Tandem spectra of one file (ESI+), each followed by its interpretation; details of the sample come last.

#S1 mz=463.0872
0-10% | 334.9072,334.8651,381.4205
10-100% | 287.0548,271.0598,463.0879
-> Ion formula C21H19O12+; adduct and structure open. Class: Flavonoids. Confidence 1.00. tR 301 s.
Candidates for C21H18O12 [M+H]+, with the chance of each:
- 0.16 Scutellarein-7-glucuronide, O=C(O)C1OC(Oc2cc3oc(-c4ccc(O)cc4)cc(=O)c3c(O)c2O)C(O)C(O)C1O
- 0.05 O=C(O)C1OC(Oc2cc(O)c3c(=O)cc(-c4cccc(O)c4O)oc3c2)C(O)C(O)C1O
- 0.04 O=C(O)C1OC(Oc2c(-c3ccc(O)c(O)c3)oc3cccc(O)c3c2=O)C(O)C(O)C1O
- 0.75 something else
Fragment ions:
- 463.0879: C21H19O12+ (precursor)
- 287.0548: C15H11O6+
- 271.0598: C15H11O5+

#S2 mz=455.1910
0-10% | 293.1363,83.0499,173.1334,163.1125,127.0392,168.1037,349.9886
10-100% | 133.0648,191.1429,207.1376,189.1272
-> Ion formula probably C22H31O10+. Confidence 0.51. tR 302 s.
Fragment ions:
- 207.1376: C13H19O2+
- 191.1429: C13H19O+
- 189.1272: C13H17O+
- 173.1334: C13H17+
- 163.1125: C11H15O+
- 133.0648: C9H9O+
- 127.0392: C6H7O3+
- 83.0499: C5H7O+

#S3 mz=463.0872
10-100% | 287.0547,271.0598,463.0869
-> Ion formula C21H19O12+; adduct and structure open. Class: Flavonoids. Confidence 1.00. tR 302 s.
Candidates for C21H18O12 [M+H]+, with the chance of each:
- 0.16 Scutellarein-7-glucuronide, O=C(O)C1OC(Oc2cc3oc(-c4ccc(O)cc4)cc(=O)c3c(O)c2O)C(O)C(O)C1O
- 0.05 O=C(O)C1OC(Oc2cc(O)c3c(=O)cc(-c4cccc(O)c4O)oc3c2)C(O)C(O)C1O
- 0.04 O=C(O)C1OC(Oc2c(-c3ccc(O)c(O)c3)oc3cccc(O)c3c2=O)C(O)C(O)C1O
- 0.04 O=C(O)C1OC(OOc2cc3oc(-c4ccccc4)cc(=O)c3c(O)c2O)C(O)C(O)C1O
- 0.03 O=C(O)C1OC(O)(Oc2cc3oc(-c4ccccc4)cc(=O)c3c(O)c2O)C(O)C(O)C1O
- 0.68 something else
Fragment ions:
- 463.0869: C21H19O12+ (precursor)
- 287.0547: C15H11O6+
- 271.0598: C15H11O5+

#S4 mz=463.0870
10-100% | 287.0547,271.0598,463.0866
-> Ion formula C21H19O12+; adduct and structure open. Class: Flavonoids. Confidence 1.00. tR 303 s.
Candidates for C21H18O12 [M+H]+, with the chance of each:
- 0.16 Scutellarein-7-glucuronide, O=C(O)C1OC(Oc2cc3oc(-c4ccc(O)cc4)cc(=O)c3c(O)c2O)C(O)C(O)C1O
- 0.05 O=C(O)C1OC(Oc2cc(O)c3c(=O)cc(-c4cccc(O)c4O)oc3c2)C(O)C(O)C1O
- 0.04 O=C(O)C1OC(Oc2c(-c3ccc(O)c(O)c3)oc3cccc(O)c3c2=O)C(O)C(O)C1O
- 0.04 O=C(O)C1OC(OOc2cc3oc(-c4ccccc4)cc(=O)c3c(O)c2O)C(O)C(O)C1O
- 0.03 O=C(O)C1OC(O)(Oc2cc3oc(-c4ccccc4)cc(=O)c3c(O)c2O)C(O)C(O)C1O
- 0.68 something else
Fragment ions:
- 463.0866: C21H19O12+ (precursor)
- 287.0547: C15H11O6+
- 271.0598: C15H11O5+

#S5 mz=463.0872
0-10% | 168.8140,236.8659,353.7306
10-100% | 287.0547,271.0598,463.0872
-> Ion formula C21H19O12+; adduct and structure open. Confidence 0.99. tR 306 s.
Fragment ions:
- 463.0872: C21H19O12+ (precursor)
- 287.0547: C15H11O6+
- 271.0598: C15H11O5+

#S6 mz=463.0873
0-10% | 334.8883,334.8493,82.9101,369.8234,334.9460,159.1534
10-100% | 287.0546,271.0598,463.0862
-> Ion formula C21H19O12+; adduct and structure open. Class: Flavonoids. Confidence 1.00. tR 307 s.
Fragment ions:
- 463.0862: C21H19O12+ (precursor)
- 287.0546: C15H11O6+
- 271.0598: C15H11O5+

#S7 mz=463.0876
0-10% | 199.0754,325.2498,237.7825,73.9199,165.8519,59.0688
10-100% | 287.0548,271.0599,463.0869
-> Ion formula C21H19O12+; adduct and structure open. Class: Flavonoids. Confidence 0.99. tR 309 s.
Candidates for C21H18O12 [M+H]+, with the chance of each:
- 0.16 Scutellarein-7-glucuronide, O=C(O)C1OC(Oc2cc3oc(-c4ccc(O)cc4)cc(=O)c3c(O)c2O)C(O)C(O)C1O
- 0.04 O=C(O)C1OC(Oc2c(-c3ccc(O)c(O)c3)oc3cccc(O)c3c2=O)C(O)C(O)C1O
- 0.04 O=C(O)C1OC(O)(Oc2cc3oc(-c4ccccc4)cc(=O)c3c(O)c2O)C(O)C(O)C1O
- 0.03 O=C(O)C1OC(Oc2cc(O)c3c(=O)cc(-c4cccc(O)c4O)oc3c2)C(O)C(O)C1O
- 0.73 something else
Fragment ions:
- 463.0869: C21H19O12+ (precursor)
- 287.0548: C15H11O6+
- 271.0599: C15H11O5+

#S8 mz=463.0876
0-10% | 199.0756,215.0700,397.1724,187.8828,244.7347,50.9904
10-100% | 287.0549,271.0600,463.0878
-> Ion formula C21H19O12+; adduct and structure open. Class: Flavonoids. Confidence 0.99. tR 309 s.
Candidates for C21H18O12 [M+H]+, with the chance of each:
- 0.16 Scutellarein-7-glucuronide, O=C(O)C1OC(Oc2cc3oc(-c4ccc(O)cc4)cc(=O)c3c(O)c2O)C(O)C(O)C1O
- 0.04 O=C(O)C1OC(Oc2c(-c3ccc(O)c(O)c3)oc3cccc(O)c3c2=O)C(O)C(O)C1O
- 0.04 O=C(O)C1OC(O)(Oc2cc3oc(-c4ccccc4)cc(=O)c3c(O)c2O)C(O)C(O)C1O
- 0.03 O=C(O)C1OC(Oc2cc(O)c3c(=O)cc(-c4cccc(O)c4O)oc3c2)C(O)C(O)C1O
- 0.73 something else
Fragment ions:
- 463.0878: C21H19O12+ (precursor)
- 287.0549: C15H11O6+
- 271.0600: C15H11O5+
- 199.0756: C13H11O2+

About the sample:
Organism: Salvia nemorosa
Mass spectrometer: Orbitrap Fusion
Run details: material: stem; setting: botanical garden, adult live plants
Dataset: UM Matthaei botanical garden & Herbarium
